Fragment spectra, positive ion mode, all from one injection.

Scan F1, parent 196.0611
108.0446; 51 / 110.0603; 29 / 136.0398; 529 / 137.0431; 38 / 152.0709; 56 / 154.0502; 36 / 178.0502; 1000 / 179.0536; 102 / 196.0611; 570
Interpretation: Ion C9H10NO4+, likely [M+H]+ of C9H9NO4; structure open. It comes off at 115 s.
Fragment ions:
  196.0611 C9H10NO4+ precursor
  178.0502 C9H8NO3+ (H2O lost)
  152.0709 C8H10NO2+ (CO2 lost)
  136.0398 C7H6NO2+ (C2H4O2 lost)
  108.0446 C6H6NO+ (C3H4O3 lost)

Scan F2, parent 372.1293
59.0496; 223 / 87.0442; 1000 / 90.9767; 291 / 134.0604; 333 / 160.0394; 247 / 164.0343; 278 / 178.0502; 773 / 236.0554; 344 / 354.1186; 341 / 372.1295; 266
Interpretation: Ion C16H22NO9+, likely [M+H]+ of C16H21NO9; structure open. It comes off at 132 s.
Fragment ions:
  372.1295 C16H22NO9+ precursor
  354.1186 C16H20NO8+ (H2O lost)
  236.0554 C11H10NO5+
  178.0502 C9H8NO3+
  164.0343 C8H6NO3+
  160.0394 C9H6NO2+
  134.0604 C8H8NO+
  87.0442 C4H7O2+
  59.0496 C3H7O+

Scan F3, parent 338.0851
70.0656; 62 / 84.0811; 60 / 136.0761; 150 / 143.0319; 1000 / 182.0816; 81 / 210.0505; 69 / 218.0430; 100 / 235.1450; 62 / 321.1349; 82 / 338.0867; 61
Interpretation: Ion C13H17NNaO8+, likely [M+Na]+ of C13H17NO8; structure open. Another ion of the same compound would help confirm this. It comes off at 30 s.
Fragment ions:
  338.0867 C13H17NNaO8+ precursor
  218.0430 C9H9NNaO4+
  182.0816 C9H12NO3+
  143.0319 C4H8NaO4+
  136.0761 C8H10NO+
  84.0811 C5H10N+
  70.0656 C4H8N+

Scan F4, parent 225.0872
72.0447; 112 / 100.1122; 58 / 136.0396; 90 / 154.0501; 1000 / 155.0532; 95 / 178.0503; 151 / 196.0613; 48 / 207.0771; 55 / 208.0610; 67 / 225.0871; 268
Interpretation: Ion C10H13N2O4+, likely [M+H]+ of C10H12N2O4; structure open. Likely class: Benzene and substituted derivatives. It comes off at 28 s.
Fragment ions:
  225.0871 C10H13N2O4+ precursor
  208.0610 C10H10NO4+ (NH3 lost)
  207.0771 C10H11N2O3+ (H2O lost)
  196.0613 C9H10NO4+ (CH3N lost)
  178.0503 C9H8NO3+ (CH5NO lost)
  154.0501 C7H8NO3+ (C3H5NO lost)
  136.0396 C7H6NO2+ (C3H7NO2 lost)
  72.0447 C3H6NO+
Chance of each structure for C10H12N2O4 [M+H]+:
  3-(3-aminopropanoylamino)-4-hydroxybenzoic acid, NCCC(=O)Nc1cc(C(=O)O)ccc1O 0.18
  5-(3-aminopropanoylamino)-2-hydroxybenzoic acid, NCCC(=O)Nc1ccc(O)c(C(=O)O)c1 0.11
  NCCC(=O)c1cc(O)c(O)cc1NC=O (in silico) 0.03
  something else 0.68

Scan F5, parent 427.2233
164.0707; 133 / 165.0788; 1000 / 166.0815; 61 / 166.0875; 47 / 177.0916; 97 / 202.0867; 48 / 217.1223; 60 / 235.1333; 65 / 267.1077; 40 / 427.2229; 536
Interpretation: Ion formula C24H31N2O5+; adduct and structure open. It comes off at 128 s.
Fragment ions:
  427.2229 C24H31N2O5+ precursor
  235.1333 C14H19O3+
  217.1223 C14H17O2+
  202.0867 C12H12NO2+
  177.0916 C11H13O2+
  166.0875 C9H12NO2+
  165.0788 C9H11NO2+•
  164.0707 C9H10NO2+

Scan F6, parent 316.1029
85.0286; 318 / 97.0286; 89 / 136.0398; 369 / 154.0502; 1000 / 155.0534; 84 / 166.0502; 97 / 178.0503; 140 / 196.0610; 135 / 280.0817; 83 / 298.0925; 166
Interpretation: Ion C13H18NO8+, likely [M+H]+ of C13H17NO8; structure open. It comes off at 30 s.
Fragment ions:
  298.0925 C13H16NO7+ (H2O lost)
  280.0817 C13H14NO6+ (2 H2O lost)
  196.0610 C9H10NO4+
  178.0503 C9H8NO3+
  166.0502 C8H8NO3+
  154.0502 C7H8NO3+
  136.0398 C7H6NO2+
  97.0286 C5H5O2+
  85.0286 C4H5O2+
Chance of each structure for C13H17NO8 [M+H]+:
  O=C(O)c1cc(NC2OC(CO)C(O)C(O)C2O)ccc1O 0.11
  O=C(O)c1ccc(O)c(NC2OC(CO)C(O)C(O)C2O)c1 (in silico) 0.06
  O=C(O)c1ccc(NC2OC(CO)C(O)C(O)C2O)cc1O 0.03
  O=C(O)c1cccc(NOC2OC(CO)C(O)C(O)C2O)c1 0.03
  something else 0.77

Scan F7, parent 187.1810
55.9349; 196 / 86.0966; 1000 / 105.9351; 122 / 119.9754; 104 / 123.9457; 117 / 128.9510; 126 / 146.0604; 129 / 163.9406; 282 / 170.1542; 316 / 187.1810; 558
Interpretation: Ion C10H23N2O+, likely [M+H]+ of C10H22N2O; structure open. It comes off at 57 s.
Fragment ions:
  187.1810 C10H23N2O+ precursor
  170.1542 C10H20NO+ (NH3 lost)
  86.0966 C5H12N+

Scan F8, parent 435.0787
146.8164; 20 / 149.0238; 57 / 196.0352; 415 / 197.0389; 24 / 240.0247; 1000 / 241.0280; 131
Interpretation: Unknown. It comes off at 115 s.

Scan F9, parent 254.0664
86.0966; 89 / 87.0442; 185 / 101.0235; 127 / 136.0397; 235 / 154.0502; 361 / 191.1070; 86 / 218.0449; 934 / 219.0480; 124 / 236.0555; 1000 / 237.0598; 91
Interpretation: Ion C11H12NO6+, likely [M+H]+ of C11H11NO6; structure open. Likely class: Benzene and substituted derivatives. It comes off at 131 s.
Fragment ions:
  236.0555 C11H10NO5+ (H2O lost)
  218.0449 C11H8NO4+ (2 H2O lost)
  154.0502 C7H8NO3+
  136.0397 C7H6NO2+
  101.0235 C4H5O3+
  87.0442 C4H7O2+
Chance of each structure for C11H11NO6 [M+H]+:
  5-(3-carboxypropanoylamino)-2-hydroxybenzoic acid, O=C(O)CCC(=O)Nc1ccc(O)c(C(=O)O)c1 0.49
  4-(3-carboxypropanoylamino)-2-hydroxybenzoic acid, O=C(O)CCC(=O)Nc1ccc(C(=O)O)c(O)c1 0.12
  something else 0.39

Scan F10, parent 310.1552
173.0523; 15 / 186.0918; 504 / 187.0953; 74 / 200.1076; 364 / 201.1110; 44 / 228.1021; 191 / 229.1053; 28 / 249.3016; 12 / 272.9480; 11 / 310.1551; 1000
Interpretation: Ion C18H20N3O2+, likely [M+H]+ of C18H19N3O2; structure open. Likely class: Indoles and derivatives. It comes off at 142 s.
Fragment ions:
  310.1551 C18H20N3O2+ precursor
  228.1021 C14H14NO2+ (C4H6N2 lost)
  200.1076 C13H14NO+
  186.0918 C12H12NO+
Chance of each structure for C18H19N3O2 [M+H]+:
  Cc1nccn1CC1CCc2c(c3cccc(O)c3n2C)C1=O 0.27
  Cc1nccn1CC1CCc2c(c3ccc(O)cc3n2C)C1=O 0.13
  Cc1nccn1CC1CCc2c(c3cc(O)ccc3n2C)C1=O 0.10
  something else 0.50

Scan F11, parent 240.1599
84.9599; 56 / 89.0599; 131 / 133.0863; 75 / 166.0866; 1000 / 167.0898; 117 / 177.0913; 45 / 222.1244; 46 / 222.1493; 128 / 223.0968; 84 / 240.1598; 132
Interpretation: Ion C13H22NO3+, likely [M+H]+ of C13H21NO3; structure open. It comes off at 50 s.
Fragment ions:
  240.1598 C13H22NO3+ precursor
  222.1493 C13H20NO2+ (H2O lost)
  177.0913 C11H13O2+ (C2H9NO lost)
  166.0866 C9H12NO2+ (C4H10O lost)
Chance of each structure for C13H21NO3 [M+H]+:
  4-[2-(tert-butylamino)-1-hydroxypropyl]benzene-1,2-diol, CC(NC(C)(C)C)C(O)c1ccc(O)c(O)c1 0.23
  Cc1c(C(O)CNC(C)(C)C)ccc(O)c1O 0.03
  Salbutamol, CC(C)(C)NCC(O)c1ccc(O)c(CO)c1 0.03
  something else 0.71

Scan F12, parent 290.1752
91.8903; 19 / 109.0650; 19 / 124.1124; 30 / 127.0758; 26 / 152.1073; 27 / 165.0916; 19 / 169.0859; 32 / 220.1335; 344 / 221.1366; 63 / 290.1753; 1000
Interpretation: Best ion formula, uncertain: C17H24NO3+. It comes off at 154 s.
Fragment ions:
  290.1753 C17H24NO3+ precursor
  220.1335 C13H18NO2+ (C4H6O lost)
  169.0859 C9H13O3+
  165.0916 C10H13O2+
  152.1073 C9H14NO+
  127.0758 C7H11O2+
  124.1124 C8H14N+
  109.0650 C7H9O+

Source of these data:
Source: Homo sapiens
Instrument: Q Exactive
Study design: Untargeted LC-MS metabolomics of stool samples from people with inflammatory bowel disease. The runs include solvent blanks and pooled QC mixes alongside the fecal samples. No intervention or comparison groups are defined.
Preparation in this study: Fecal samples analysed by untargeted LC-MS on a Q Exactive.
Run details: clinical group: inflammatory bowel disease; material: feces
Data set: IBD Stool Samples Metabolomics
